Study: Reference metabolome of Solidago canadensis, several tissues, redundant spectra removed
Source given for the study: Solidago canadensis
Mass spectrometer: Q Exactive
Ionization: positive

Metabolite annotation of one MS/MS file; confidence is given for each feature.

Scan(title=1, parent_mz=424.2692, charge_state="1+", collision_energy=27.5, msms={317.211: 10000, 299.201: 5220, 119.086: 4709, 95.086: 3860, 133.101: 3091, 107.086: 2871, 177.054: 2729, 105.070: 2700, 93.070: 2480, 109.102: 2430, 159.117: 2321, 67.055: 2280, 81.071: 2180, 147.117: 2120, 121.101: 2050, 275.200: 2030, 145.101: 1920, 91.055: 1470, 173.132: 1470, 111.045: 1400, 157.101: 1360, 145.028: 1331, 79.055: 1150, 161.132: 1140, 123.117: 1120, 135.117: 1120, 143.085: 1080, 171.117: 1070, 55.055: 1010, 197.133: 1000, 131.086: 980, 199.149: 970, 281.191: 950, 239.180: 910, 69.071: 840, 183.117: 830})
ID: Likely formula C23H34O6 ([M+NH4]+, ion C23H38NO6+). (p = 0.92).
Peak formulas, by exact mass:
- 317.211: C20H29O3+
- 299.201: C20H27O2+
- 281.191: C20H25O+
- 275.200: C18H27O2+
- 199.149: C15H19+
- 197.133: C15H17+
- 183.117: C14H15+
- 177.054: C10H9O3+
- 173.132: C13H17+
- 171.117: C13H15+
- 161.132: C12H17+
- 159.117: C12H15+
- 157.101: C12H13+
- 147.117: C11H15+
- 145.101: C11H13+
- 145.028: C9H5O2+
- 143.085: C11H11+
- 135.117: C10H15+
- 133.101: C10H13+
- 131.086: C10H11+
- 123.117: C9H15+
- 121.101: C9H13+
- 119.086: C9H11+
- 111.045: C6H7O2+
- 109.102: C8H13+
- 107.086: C8H11+
- 105.070: C8H9+
- 95.086: C7H11+
- 93.070: C7H9+
- 91.055: C7H7+
- 81.071: C6H9+
- 79.055: C6H7+
- 69.071: C5H9+
- 67.055: C5H7+
- 55.055: C4H7+

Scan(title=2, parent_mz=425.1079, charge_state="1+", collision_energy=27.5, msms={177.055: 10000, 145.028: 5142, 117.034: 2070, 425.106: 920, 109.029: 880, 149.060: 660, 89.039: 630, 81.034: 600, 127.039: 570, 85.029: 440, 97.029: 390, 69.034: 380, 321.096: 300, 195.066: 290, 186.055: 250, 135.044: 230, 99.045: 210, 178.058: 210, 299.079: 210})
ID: The ion is C19H21O11+. Class: Cinnamic acids and derivatives. (p = 0.99).
Peak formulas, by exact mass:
- 425.106: C19H21O11+ (precursor)
- 177.055: C10H9O3+
- 149.060: C9H9O2+
- 145.028: C9H5O2+
- 127.039: C6H7O3+
- 117.034: C8H5O+
- 109.029: C6H5O2+
- 89.039: C7H5+
- 85.029: C4H5O2+
- 81.034: C5H5O+

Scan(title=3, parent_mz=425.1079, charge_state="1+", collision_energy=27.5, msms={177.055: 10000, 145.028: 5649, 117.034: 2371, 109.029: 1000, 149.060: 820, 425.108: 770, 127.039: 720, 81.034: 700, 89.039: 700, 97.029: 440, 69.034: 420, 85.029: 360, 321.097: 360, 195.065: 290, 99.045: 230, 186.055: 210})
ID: The ion is C19H21O11+. Class: Cinnamic acids and derivatives. (p = 0.99).
Peak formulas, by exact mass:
- 425.108: C19H21O11+ (precursor)
- 177.055: C10H9O3+
- 149.060: C9H9O2+
- 145.028: C9H5O2+
- 127.039: C6H7O3+
- 117.034: C8H5O+
- 109.029: C6H5O2+
- 97.029: C5H5O2+
- 89.039: C7H5+
- 81.034: C5H5O+
- 69.034: C4H5O+

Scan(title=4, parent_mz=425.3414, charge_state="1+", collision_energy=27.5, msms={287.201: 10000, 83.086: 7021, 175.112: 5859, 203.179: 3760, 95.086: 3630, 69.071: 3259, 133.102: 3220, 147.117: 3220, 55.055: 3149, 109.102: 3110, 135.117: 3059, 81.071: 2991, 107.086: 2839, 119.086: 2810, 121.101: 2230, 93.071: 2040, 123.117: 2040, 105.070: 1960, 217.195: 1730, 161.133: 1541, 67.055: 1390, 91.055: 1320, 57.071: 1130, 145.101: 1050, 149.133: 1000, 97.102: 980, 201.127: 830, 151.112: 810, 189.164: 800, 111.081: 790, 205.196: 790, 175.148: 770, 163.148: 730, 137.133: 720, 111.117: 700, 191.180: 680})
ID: Likely formula C29H44O2 ([M+H]+, ion C29H45O2+). (p = 0.83).
Peak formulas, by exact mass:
- 287.201: C19H27O2+
- 217.195: C16H25+
- 205.196: C15H25+
- 203.179: C15H23+
- 191.180: C14H23+
- 189.164: C14H21+
- 175.112: C12H15O+
- 163.148: C12H19+
- 161.133: C12H17+
- 151.112: C10H15O+
- 149.133: C11H17+
- 147.117: C11H15+
- 145.101: C11H13+
- 137.133: C10H17+
- 135.117: C10H15+
- 133.102: C10H13+
- 123.117: C9H15+
- 121.101: C9H13+
- 119.086: C9H11+
- 111.117: C8H15+
- 111.081: C7H11O+
- 109.102: C8H13+
- 107.086: C8H11+
- 105.070: C8H9+
- 97.102: C7H13+
- 95.086: C7H11+
- 93.071: C7H9+
- 91.055: C7H7+
- 83.086: C6H11+
- 81.071: C6H9+
- 69.071: C5H9+
- 67.055: C5H7+
- 57.071: C4H9+
- 55.055: C4H7+

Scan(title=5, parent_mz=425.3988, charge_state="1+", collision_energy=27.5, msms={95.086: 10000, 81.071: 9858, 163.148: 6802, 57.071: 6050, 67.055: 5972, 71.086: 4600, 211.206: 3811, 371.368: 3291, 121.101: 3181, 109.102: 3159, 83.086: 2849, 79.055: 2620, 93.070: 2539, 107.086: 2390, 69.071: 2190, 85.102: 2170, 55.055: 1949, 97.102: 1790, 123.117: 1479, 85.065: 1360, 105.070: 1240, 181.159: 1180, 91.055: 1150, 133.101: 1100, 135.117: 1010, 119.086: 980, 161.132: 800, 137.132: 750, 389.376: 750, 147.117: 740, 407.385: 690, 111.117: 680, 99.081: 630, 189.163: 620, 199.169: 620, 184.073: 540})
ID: Likely formula C27H52O3 ([M+H]+, ion C27H53O3+). (p = 0.77).
Peak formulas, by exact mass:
- 371.368: C27H47+ loss of 3 H2O
- 211.206: C14H27O+
- 189.163: C14H21+
- 181.159: C12H21O+
- 163.148: C12H19+
- 161.132: C12H17+
- 147.117: C11H15+
- 137.132: C10H17+
- 135.117: C10H15+
- 133.101: C10H13+
- 123.117: C9H15+
- 121.101: C9H13+
- 119.086: C9H11+
- 111.117: C8H15+
- 109.102: C8H13+
- 107.086: C8H11+
- 105.070: C8H9+
- 99.081: C6H11O+
- 97.102: C7H13+
- 95.086: C7H11+
- 93.070: C7H9+
- 91.055: C7H7+
- 85.102: C6H13+
- 85.065: C5H9O+
- 83.086: C6H11+
- 81.071: C6H9+
- 79.055: C6H7+
- 71.086: C5H11+
- 69.071: C5H9+
- 67.055: C5H7+
- 57.071: C4H9+
- 55.055: C4H7+

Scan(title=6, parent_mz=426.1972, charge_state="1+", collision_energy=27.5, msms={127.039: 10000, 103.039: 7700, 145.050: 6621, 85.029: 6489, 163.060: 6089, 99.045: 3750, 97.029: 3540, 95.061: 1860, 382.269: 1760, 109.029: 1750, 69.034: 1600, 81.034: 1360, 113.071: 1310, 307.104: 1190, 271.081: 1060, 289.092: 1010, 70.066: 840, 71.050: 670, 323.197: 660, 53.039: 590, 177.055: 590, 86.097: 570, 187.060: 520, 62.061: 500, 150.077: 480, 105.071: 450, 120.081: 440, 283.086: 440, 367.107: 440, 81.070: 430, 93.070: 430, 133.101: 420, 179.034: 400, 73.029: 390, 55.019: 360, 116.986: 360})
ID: Likely formula C17H28O11 ([M+NH4]+, ion C17H32NO11+). (p = 0.98).
Peak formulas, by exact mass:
- 307.104: C12H19O9+
- 187.060: C8H11O5+
- 179.034: C9H7O4+
- 177.055: C10H9O3+
- 163.060: C6H11O5+
- 150.077: C5H12NO4+
- 145.050: C6H9O4+
- 133.101: C10H13+
- 127.039: C6H7O3+
- 109.029: C6H5O2+
- 105.071: C8H9+
- 103.039: C4H7O3+
- 99.045: C5H7O2+
- 97.029: C5H5O2+
- 93.070: C7H9+
- 85.029: C4H5O2+
- 81.070: C6H9+
- 81.034: C5H5O+
- 71.050: C4H7O+
- 69.034: C4H5O+
- 53.039: C4H5+

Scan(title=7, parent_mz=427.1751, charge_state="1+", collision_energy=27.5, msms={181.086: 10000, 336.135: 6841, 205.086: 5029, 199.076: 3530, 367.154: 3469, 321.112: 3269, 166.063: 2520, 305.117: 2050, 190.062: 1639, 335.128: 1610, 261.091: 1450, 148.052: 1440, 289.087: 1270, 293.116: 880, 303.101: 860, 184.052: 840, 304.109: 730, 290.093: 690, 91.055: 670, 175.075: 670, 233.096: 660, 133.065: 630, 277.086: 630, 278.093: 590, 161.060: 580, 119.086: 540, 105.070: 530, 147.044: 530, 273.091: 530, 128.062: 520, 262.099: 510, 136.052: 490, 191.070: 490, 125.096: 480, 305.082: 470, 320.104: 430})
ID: The ion is C24H27O7+. (p = 0.99).
Peak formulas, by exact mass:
- 367.154: C22H23O5+ loss of C2H4O2
- 336.135: C21H20O4+•
- 335.128: C21H19O4+ loss of C3H8O3
- 321.112: C20H17O4+
- 305.117: C20H17O3+
- 277.086: C18H13O3+
- 233.096: C17H13O+
- 205.086: C12H13O3+
- 199.076: C13H11O2+
- 191.070: C11H11O3+
- 190.062: C11H10O3+•
- 181.086: C10H13O3+
- 175.075: C11H11O2+
- 166.063: C9H10O3+•
- 161.060: C10H9O2+
- 148.052: C9H8O2+•
- 147.044: C9H7O2+
- 133.065: C9H9O+
- 125.096: C8H13O+
- 119.086: C9H11+
- 105.070: C8H9+
- 91.055: C7H7+

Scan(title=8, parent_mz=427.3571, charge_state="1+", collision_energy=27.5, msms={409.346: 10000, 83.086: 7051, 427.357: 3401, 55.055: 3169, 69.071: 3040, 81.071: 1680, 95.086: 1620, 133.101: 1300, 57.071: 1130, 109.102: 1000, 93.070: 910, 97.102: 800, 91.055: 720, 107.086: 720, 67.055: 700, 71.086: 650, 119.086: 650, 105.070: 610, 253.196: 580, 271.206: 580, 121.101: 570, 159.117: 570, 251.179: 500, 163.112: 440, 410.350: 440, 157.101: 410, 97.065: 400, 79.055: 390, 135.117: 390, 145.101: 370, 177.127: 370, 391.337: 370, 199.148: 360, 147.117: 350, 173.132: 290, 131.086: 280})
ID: Likely formula C29H46O2 ([M+H]+, ion C29H47O2+). Class: Steroids and steroid derivatives. (p = 0.91).
Ranked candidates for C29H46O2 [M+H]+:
- 6-Hydroxystigmasta-4,22-dien-3-one, CCC(C=CC(C)C1CCC2C3CC(O)C4=CC(=O)CCC4(C)C3CCC12C)C(C)C, p=10%
- 7-Oxostigmasterol, CCC(C=CC(C)C1CCC2C3C(=O)C=C4CC(O)CCC4(C)C3CCC12C)C(C)C, p=10%
- CCC(C=CC(C)C1CCC2C3CC(=O)C4CC5OC5CC4(C)C3CCC12C)C(C)C, p=7%
- CCC(C=CC(C)C1CCC2C3CC=C4CC(O)CC(=O)C4(C)C3CCC12C)C(C)C, p=4%
- other, p=69%
Peak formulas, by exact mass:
- 427.357: C29H47O2+ (precursor)
- 409.346: C29H45O+ loss of H2O
- 271.206: C19H27O+
- 253.196: C19H25+
- 163.112: C11H15O+
- 159.117: C12H15+
- 157.101: C12H13+
- 133.101: C10H13+
- 121.101: C9H13+
- 119.086: C9H11+
- 109.102: C8H13+
- 107.086: C8H11+
- 105.070: C8H9+
- 97.102: C7H13+
- 97.065: C6H9O+
- 95.086: C7H11+
- 93.070: C7H9+
- 91.055: C7H7+
- 83.086: C6H11+
- 81.071: C6H9+
- 71.086: C5H11+
- 69.071: C5H9+
- 67.055: C5H7+
- 57.071: C4H9+
- 55.055: C4H7+
